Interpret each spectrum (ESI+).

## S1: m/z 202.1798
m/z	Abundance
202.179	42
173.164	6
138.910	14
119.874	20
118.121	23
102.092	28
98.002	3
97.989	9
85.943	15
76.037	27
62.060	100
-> Composition C11H24NO2+; not identified further. (p = 0.97). Retention 434 s.
Structure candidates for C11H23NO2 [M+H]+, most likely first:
- 4-Hydroxy-1-(2-hydroxyethyl)-2,2,6,6-tetramethylpiperidine, CC1(C)CC(O)CC(C)(C)N1CCO: 0.17
- none of these: 0.83
Annotated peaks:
- 62.060 C2H8NO+ loss of C9H16O
- 102.092 C5H12NO+ loss of C6H12O
- 202.179 precursor

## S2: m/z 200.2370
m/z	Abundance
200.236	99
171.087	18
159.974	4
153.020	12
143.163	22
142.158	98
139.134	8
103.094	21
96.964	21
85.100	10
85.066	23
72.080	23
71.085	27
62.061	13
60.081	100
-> Composition C13H30N+; not identified further. Likely class: Organonitrogen compounds. (p = 0.98). Retention 1037 s.
Annotated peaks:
- 60.081 C3H10N+ loss of C10H20
- 71.085 C5H11+ loss of C8H19N
- 72.080 C4H10N+ loss of C9H20
- 142.158 C9H20N+ loss of C4H10
- 200.236 precursor

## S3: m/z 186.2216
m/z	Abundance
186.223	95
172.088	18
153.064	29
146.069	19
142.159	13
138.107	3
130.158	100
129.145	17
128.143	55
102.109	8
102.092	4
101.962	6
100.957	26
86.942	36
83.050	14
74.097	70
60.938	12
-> Composition C12H28N+; not identified further. Likely class: Organonitrogen compounds. (p = 0.99). Retention 1108 s.
Annotated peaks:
- 74.097 C4H12N+ loss of C8H16
- 128.143 C8H18N+ loss of C4H10
- 130.158 C8H20N+ loss of C4H8
- 142.159 C9H20N+ loss of C3H8
- 186.223 precursor

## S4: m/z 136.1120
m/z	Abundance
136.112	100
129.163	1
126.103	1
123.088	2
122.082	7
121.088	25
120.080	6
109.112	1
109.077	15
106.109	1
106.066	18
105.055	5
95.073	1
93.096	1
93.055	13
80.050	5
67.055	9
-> Composition C9H14N+; not identified further. (p = 0.92). Retention 1241 s.
Annotated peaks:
- 67.055 C5H7+ loss of C4H7N
- 80.050 C5H6N+ loss of C4H8
- 106.066 C7H8N+ loss of C2H6
- 120.080 C8H10N+ loss of CH4
- 121.088 C8H11N+•
- 136.112 precursor

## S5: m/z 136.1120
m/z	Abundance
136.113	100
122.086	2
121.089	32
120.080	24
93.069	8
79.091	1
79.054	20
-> Composition C9H14N+; not identified further. (p = 0.97). Retention 1301 s.
Annotated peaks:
- 79.054 C6H7+ loss of C3H7N
- 93.069 C7H9+ loss of C2H5N
- 120.080 C8H10N+ loss of CH4
- 121.089 C8H11N+•
- 136.113 precursor

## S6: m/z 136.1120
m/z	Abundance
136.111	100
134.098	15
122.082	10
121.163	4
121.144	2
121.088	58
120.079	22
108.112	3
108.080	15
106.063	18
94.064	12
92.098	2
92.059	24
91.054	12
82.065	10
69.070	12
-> Composition C9H14N+; not identified further. (p = 0.99). Retention 1331 s.
Annotated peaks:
- 69.070 C5H9+ loss of C4H5N
- 82.065 C5H8N+ loss of C4H6
- 91.054 C7H7+ loss of C2H7N
- 94.064 C6H8N+ loss of C3H6
- 108.080 C7H10N+ loss of C2H4
- 121.088 C8H11N+•
- 136.111 precursor

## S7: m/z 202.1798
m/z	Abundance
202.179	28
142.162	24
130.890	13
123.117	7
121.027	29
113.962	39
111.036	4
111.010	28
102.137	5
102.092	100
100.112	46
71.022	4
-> Composition C11H24NO2+; not identified further. (p = 0.93). Retention 1366 s.
Structure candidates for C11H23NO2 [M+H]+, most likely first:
- 4-Hydroxy-1-(2-hydroxyethyl)-2,2,6,6-tetramethylpiperidine, CC1(C)CC(O)CC(C)(C)N1CCO: 0.17
- N-(1-hydroxyhexyl)pentanamide, CCCCCC(O)NC(=O)CCCC: 0.03
- none of these: 0.80
Annotated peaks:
- 100.112 C6H14N+ loss of C5H10O2
- 102.092 C5H12NO+ loss of C6H12O
- 123.117 C9H15+ loss of C2H9NO2
- 202.179 precursor

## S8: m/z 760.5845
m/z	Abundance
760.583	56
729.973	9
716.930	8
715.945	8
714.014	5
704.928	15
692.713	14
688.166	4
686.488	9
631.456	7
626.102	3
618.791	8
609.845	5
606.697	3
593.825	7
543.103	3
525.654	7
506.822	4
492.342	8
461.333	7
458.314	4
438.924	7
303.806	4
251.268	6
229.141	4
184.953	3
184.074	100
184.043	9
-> PC 34:1, C42H82NO8P, [M+H]+; phosphatidylcholine by its class-specific fragments. Retention 1371 s.
Annotated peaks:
- 492.342 C25H51NO6P+
- 760.583 precursor

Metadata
Source: Homo sapiens
Mass spectrometer: 6540 Q-TOF LC/MS
Study design: Human MAIT cells from healthy donors were stimulated for 16 h with cytokines (IL-12/IL-18), anti-CD3/CD28 antibodies or both, and compared with unstimulated cells. The study asks how TCR-dependent and TCR-independent stimulation change the intracellular metabolome.
Sample: treatment: unstimulated control; material: MAIT cells (CD161+ TCR Va7.2+), intracellular extract; time: 16 h
Project: Metabolomics Workbench ST001653 - GNPS Mucosal-Associated-Invariant-T (MAIT) cells stimulated with IL-12/IL-12, anti-CD3/CD28 or both for 16 hours
